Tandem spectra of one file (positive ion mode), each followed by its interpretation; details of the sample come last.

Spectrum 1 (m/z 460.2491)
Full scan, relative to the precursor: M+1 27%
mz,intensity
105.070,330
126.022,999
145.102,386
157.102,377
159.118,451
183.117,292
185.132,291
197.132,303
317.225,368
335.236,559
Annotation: The ion is C26H38NO4S+. This ion alone may not settle the call. (p = 0.92). RT 10.6 min. Collision energy 15.
Annotated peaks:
- 105.070 C8H9+
- 126.022 C2H8NO3S+
- 145.102 C11H13+
- 157.102 C12H13+
- 159.118 C12H15+
- 183.117 C14H15+
- 185.132 C14H17+
- 197.132 C15H17+
- 335.236 C24H31O+

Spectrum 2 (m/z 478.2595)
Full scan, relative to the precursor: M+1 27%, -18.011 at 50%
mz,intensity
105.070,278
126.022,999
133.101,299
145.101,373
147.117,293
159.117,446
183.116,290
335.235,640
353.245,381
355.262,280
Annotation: The ion is C26H40NO5S+. Class: Steroids and steroid derivatives. (p = 0.99). RT 10.6 min. Collision energy 15.
Annotated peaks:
- 105.070 C8H9+
- 126.022 C2H8NO3S+
- 133.101 C10H13+
- 145.101 C11H13+
- 147.117 C11H15+
- 159.117 C12H15+
- 183.116 C14H15+

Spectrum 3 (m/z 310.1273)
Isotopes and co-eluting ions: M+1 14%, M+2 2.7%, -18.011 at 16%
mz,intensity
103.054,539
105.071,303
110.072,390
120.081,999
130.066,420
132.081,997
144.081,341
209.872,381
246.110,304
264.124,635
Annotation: Ion formula probably C15H20NO6+. (p = 0.80). RT 3.6 min. Collision energy 15.
Annotated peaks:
- 103.054 C8H7+
- 105.071 C8H9+
- 120.081 C8H10N+
- 130.066 C9H8N+
- 132.081 C9H10N+
- 144.081 C10H10N+
- 264.124 C14H18NO4+ loss of CH2O2

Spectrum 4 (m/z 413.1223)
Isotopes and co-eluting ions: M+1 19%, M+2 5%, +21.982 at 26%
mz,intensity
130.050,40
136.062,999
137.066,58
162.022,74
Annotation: C15H21N6O6S+; most likely C15H20N6O6S as [M+H]+. No structure assigned. Class: 5'-deoxyribonucleosides. (p = 0.98). RT 3.9 min. Collision energy 15.
Possible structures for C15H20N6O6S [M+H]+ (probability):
- 0.22 CC(=O)NC(CSCC1OC(n2cnc3c(N)ncnc32)C(O)C1O)C(=O)O (in silico)
- 0.78 not listed
Annotated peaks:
- 130.050 C5H8NO3+
- 136.062 C5H6N5+

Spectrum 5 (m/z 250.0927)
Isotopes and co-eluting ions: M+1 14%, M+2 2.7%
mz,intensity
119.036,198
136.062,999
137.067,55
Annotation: The ion is C10H12N5O3+. This ion alone may not settle the call. (p = 0.97). RT 3.8 min. Collision energy 15.
Annotated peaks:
- 119.036 C5H3N4+
- 136.062 C5H6N5+

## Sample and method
Instrument: Waters SYNAPT G2-S
